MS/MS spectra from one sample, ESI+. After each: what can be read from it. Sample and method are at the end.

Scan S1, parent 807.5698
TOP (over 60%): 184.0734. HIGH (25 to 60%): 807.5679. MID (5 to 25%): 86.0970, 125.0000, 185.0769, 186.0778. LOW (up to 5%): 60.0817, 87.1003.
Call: No annotation. tR 1003 s.

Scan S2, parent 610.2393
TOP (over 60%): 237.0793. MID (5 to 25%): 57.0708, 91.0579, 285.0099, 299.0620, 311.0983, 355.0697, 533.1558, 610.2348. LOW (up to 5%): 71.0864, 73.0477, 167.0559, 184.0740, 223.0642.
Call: Unassigned. tR 1003 s.

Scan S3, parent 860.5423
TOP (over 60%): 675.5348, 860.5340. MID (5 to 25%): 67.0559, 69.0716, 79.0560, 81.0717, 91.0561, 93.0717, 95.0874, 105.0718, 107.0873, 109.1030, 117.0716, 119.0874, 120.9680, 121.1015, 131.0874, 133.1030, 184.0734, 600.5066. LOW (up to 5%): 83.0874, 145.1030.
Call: Fragments are those of a phosphatidylserine. Mass fits PS 42:8, C48H78NO10P, as [M+H]+. tR 1004 s.
Fragment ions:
121.1015 = C9H13+

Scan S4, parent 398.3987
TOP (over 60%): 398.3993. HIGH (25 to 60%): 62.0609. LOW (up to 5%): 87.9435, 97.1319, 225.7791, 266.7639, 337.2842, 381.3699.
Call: [M+H]+ of NAE 23:0, C25H51NO2 (rule-based lipid annotation). tR 1004 s.
Fragment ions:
62.0609 = C2H8NO+
398.3993 = C25H52NO2+ (precursor)

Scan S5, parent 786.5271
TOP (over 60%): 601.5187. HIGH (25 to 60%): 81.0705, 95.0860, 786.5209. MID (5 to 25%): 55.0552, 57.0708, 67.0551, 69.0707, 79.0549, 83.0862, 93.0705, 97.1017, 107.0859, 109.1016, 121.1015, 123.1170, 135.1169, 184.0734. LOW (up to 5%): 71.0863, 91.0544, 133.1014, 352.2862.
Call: phosphatidylserine; PS 36:3; C42H76NO10P; [M+H]+. tR 1005 s.
Fragment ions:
55.0552 = C4H7+
57.0708 = C4H9+
67.0551 = C5H7+
69.0707 = C5H9+
79.0549 = C6H7+
81.0705 = C6H9+
83.0862 = C6H11+
91.0544 = C7H7+
93.0705 = C7H9+
95.0860 = C7H11+
97.1017 = C7H13+
107.0859 = C8H11+
109.1016 = C8H13+
121.1015 = C9H13+
123.1170 = C9H15+
135.1169 = C10H15+

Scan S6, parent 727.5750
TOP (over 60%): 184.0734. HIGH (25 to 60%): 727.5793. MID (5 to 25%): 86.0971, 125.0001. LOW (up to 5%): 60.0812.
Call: Likely formula C41H79N2O6P ([M+H]+, ion C41H80N2O6P+). (p = 0.99). tR 1007 s.
Fragment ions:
86.0971 = C5H12N+
125.0001 = C2H6O4P+
727.5793 = C41H80N2O6P+ (precursor)

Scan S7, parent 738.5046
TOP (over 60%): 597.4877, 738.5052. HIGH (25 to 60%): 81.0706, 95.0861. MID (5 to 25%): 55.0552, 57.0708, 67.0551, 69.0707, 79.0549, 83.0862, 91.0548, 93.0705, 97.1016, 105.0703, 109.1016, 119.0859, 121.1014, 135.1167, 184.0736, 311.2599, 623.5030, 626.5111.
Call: Level 4: C41H73NO8P+. tR 1008 s.
Fragment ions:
55.0552 = C4H7+
57.0708 = C4H9+
67.0551 = C5H7+
69.0707 = C5H9+
79.0549 = C6H7+
81.0706 = C6H9+
83.0862 = C6H11+
91.0548 = C7H7+
93.0705 = C7H9+
95.0861 = C7H11+
97.1016 = C7H13+
105.0703 = C8H9+
109.1016 = C8H13+
119.0859 = C9H11+
121.1014 = C9H13+
135.1167 = C10H15+
311.2599 = C19H35O3+
738.5052 = C41H73NO8P+ (precursor)

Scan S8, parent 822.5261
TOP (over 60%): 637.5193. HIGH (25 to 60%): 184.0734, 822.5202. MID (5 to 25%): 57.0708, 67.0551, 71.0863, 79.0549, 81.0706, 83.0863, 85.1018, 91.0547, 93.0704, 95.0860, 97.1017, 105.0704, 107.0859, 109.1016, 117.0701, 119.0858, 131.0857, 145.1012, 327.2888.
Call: phosphatidylserine; PS 39:6; C45H76NO10P; [M+H]+. tR 1008 s.
Fragment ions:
57.0708 = C4H9+
67.0551 = C5H7+
71.0863 = C5H11+
79.0549 = C6H7+
81.0706 = C6H9+
83.0863 = C6H11+
85.1018 = C6H13+
91.0547 = C7H7+
93.0704 = C7H9+
95.0860 = C7H11+
97.1017 = C7H13+
105.0704 = C8H9+
107.0859 = C8H11+
109.1016 = C8H13+
117.0701 = C9H9+
119.0858 = C9H11+
131.0857 = C10H11+
145.1012 = C11H13+

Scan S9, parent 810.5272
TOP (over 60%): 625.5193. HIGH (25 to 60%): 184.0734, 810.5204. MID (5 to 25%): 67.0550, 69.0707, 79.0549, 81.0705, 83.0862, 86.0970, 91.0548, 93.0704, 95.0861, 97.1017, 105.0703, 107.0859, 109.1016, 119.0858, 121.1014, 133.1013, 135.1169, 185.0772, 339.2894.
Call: PS 38:5, C44H76NO10P, [M+H]+; phosphatidylserine by its class-specific fragments. Sum composition; the individual chains are not resolved. tR 1008 s.
Fragment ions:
67.0550 = C5H7+
69.0707 = C5H9+
79.0549 = C6H7+
81.0705 = C6H9+
83.0862 = C6H11+
91.0548 = C7H7+
93.0704 = C7H9+
95.0861 = C7H11+
97.1017 = C7H13+
105.0703 = C8H9+
107.0859 = C8H11+
109.1016 = C8H13+
119.0858 = C9H11+
121.1014 = C9H13+
133.1013 = C10H13+
135.1169 = C10H15+
339.2894 = C21H39O3+

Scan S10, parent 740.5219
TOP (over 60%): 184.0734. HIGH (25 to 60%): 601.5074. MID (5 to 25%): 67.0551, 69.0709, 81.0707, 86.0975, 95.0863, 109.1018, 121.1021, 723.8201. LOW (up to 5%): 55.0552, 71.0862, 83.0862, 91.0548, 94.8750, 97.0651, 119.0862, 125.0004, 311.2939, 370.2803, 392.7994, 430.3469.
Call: Composition C41H75NO8P+; not identified further. (p = 0.96). tR 1009 s.
Fragment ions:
55.0552 = C4H7+
67.0551 = C5H7+
69.0709 = C5H9+
81.0707 = C6H9+
86.0975 = C5H12N+
95.0863 = C7H11+
109.1018 = C8H13+
119.0862 = C9H11+
121.1021 = C9H13+
125.0004 = C2H6O4P+

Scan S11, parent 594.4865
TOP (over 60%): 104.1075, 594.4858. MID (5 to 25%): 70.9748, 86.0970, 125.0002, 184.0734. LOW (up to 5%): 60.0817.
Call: Composition C32H69NO6P+; not identified further. (p = 1.00). tR 1009 s.
Fragment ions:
60.0817 = C3H10N+
86.0970 = C5H12N+
104.1075 = C5H14NO+
125.0002 = C2H6O4P+
594.4858 = C32H69NO6P+ (precursor)

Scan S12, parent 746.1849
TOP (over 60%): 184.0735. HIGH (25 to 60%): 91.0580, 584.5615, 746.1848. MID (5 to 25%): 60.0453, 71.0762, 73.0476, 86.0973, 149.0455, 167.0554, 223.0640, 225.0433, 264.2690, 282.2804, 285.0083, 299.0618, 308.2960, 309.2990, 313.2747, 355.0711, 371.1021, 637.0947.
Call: No annotation. tR 1009 s.

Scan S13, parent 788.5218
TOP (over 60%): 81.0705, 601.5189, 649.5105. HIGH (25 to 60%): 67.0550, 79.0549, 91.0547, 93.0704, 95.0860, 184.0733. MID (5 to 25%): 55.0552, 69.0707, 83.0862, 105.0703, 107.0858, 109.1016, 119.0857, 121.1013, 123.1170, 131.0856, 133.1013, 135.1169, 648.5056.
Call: Composition C45H75NO8P+; not identified further. (p = 0.99). tR 1010 s.
Fragment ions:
55.0552 = C4H7+
67.0550 = C5H7+
69.0707 = C5H9+
79.0549 = C6H7+
81.0705 = C6H9+
83.0862 = C6H11+
91.0547 = C7H7+
93.0704 = C7H9+
95.0860 = C7H11+
105.0703 = C8H9+
107.0858 = C8H11+
109.1016 = C8H13+
119.0857 = C9H11+
121.1013 = C9H13+
123.1170 = C9H15+
131.0856 = C10H11+
133.1013 = C10H13+
135.1169 = C10H15+
601.5189 = C39H69O4+
649.5105 = C42H67NO4+•

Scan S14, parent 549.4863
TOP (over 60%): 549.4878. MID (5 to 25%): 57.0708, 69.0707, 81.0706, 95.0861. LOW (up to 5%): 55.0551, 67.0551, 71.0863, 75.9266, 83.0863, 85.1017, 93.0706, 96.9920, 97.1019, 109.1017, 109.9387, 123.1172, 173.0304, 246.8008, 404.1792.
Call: Likely formula C35H66O5 ([M+H-H2O]+, ion C35H65O4+). Class: Glycerolipids. (p = 0.93). tR 1011 s.
Fragment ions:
55.0551 = C4H7+
57.0708 = C4H9+
67.0551 = C5H7+
69.0707 = C5H9+
71.0863 = C5H11+
81.0706 = C6H9+
83.0863 = C6H11+
85.1017 = C6H13+
93.0706 = C7H9+
95.0861 = C7H11+
96.9920 = C4HO3+
97.1019 = C7H13+
109.1017 = C8H13+
123.1172 = C9H15+
549.4878 = C35H65O4+ (precursor)

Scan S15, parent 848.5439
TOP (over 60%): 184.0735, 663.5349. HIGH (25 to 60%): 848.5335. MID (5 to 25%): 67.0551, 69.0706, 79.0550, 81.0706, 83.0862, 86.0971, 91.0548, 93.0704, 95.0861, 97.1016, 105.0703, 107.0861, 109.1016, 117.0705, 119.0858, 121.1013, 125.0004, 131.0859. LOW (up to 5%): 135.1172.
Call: [M+H]+ of PS 41:7, C47H78NO10P (rule-based lipid annotation). tR 1012 s.
Fragment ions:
67.0551 = C5H7+
69.0706 = C5H9+
79.0550 = C6H7+
81.0706 = C6H9+
83.0862 = C6H11+
91.0548 = C7H7+
93.0704 = C7H9+
95.0861 = C7H11+
97.1016 = C7H13+
105.0703 = C8H9+
107.0861 = C8H11+
109.1016 = C8H13+
117.0705 = C9H9+
119.0858 = C9H11+
121.1013 = C9H13+
131.0859 = C10H11+

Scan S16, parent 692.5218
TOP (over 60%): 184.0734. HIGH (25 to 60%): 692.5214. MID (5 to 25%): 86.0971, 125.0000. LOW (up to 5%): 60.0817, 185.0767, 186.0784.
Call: phosphatidylcholine; PC 29:0; C37H74NO8P; [M+H]+. tR 1013 s.
Fragment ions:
86.0971 = C5H12N+
125.0000 = C2H6O4P+
692.5214 = C37H75NO8P+ (precursor)

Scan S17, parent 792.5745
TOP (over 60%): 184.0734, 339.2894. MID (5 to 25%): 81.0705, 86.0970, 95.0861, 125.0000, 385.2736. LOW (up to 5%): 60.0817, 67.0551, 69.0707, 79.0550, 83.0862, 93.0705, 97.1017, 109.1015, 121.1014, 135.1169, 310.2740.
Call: Composition C42H83NO10P+; not identified further. (p = 0.97). tR 1013 s.
Fragment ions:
67.0551 = C5H7+
69.0707 = C5H9+
81.0705 = C6H9+
83.0862 = C6H11+
95.0861 = C7H11+
125.0000 = C2H6O4P+
339.2894 = C21H39O3+
385.2736 = C18H42O6P+

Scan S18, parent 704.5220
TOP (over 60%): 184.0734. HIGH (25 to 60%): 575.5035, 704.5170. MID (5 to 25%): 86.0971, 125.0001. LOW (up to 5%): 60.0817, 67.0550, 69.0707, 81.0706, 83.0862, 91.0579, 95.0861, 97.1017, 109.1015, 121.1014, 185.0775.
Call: phosphatidylcholine; PC 30:1; C38H74NO8P; [M+H]+. Sum composition; the individual chains are not resolved. tR 1015 s.
Fragment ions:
86.0971 = C5H12N+
95.0861 = C7H11+
125.0001 = C2H6O4P+
575.5035 = C37H67O4+
704.5170 = C38H75NO8P+ (precursor)

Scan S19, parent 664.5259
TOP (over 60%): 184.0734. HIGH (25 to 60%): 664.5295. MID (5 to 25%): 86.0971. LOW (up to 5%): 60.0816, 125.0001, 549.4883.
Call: Lipid: PC O-28:0 (C36H74NO7P, [M+H]+). tR 1015 s.
Fragment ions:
86.0971 = C5H12N+
664.5295 = C36H75NO7P+ (precursor)

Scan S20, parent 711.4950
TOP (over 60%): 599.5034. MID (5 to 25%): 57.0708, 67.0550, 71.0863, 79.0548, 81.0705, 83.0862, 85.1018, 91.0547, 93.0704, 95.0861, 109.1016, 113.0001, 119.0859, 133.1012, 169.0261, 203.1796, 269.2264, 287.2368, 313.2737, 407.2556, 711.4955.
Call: Likely formula C40H71O8P ([M+H]+, ion C40H72O8P+). Class: Glycerophospholipids. (p = 0.98). tR 1015 s.
Candidates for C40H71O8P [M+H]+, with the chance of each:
CCCCCC=CCC=CCC=CCC=CCCCC(=O)OC(COC(=O)CCCCCCCCCCCCCCC)COP(=O)(O)OC (in silico) (0.15)
CCCCCC=CCC=CCCCCCCCC(=O)OCC(COP(=O)(O)OC)OC(=O)CCCCCCCC=CCC=CCCCCC (0.04)
CCCCCC=CCC=CCC=CCC=CCCCC(=O)OCC(COP(=O)(O)OC)OC(=O)CCCCCCCCCCCCCCC (in silico) (0.03)
something else (0.78)
Fragment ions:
57.0708 = C4H9+
67.0550 = C5H7+
71.0863 = C5H11+
79.0548 = C6H7+
81.0705 = C6H9+
83.0862 = C6H11+
85.1018 = C6H13+
91.0547 = C7H7+
93.0704 = C7H9+
95.0861 = C7H11+
109.1016 = C8H13+
113.0001 = CH6O4P+
119.0859 = C9H11+
133.1012 = C10H13+
169.0261 = C4H10O5P+
203.1796 = C15H23+
269.2264 = C20H29+
407.2556 = C20H40O6P+
599.5034 = C39H67O4+
711.4955 = C40H72O8P+ (precursor)

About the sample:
Organism or sample type: Mus musculus
Acquired on: Q Exactive
Study design: LC-MS/MS data from mouse whole brain lipid extracts and lipid standard mixes were acquired to support FDR-controlled metabolite annotation for imaging mass spectrometry. The runs differ mainly in collision energy and sample type (brain extract vs standard mix).
Method: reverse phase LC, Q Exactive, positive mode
Genotype: wild type
Material: whole brain
Extract: chloroform lipid extract, 3x diluted
Project: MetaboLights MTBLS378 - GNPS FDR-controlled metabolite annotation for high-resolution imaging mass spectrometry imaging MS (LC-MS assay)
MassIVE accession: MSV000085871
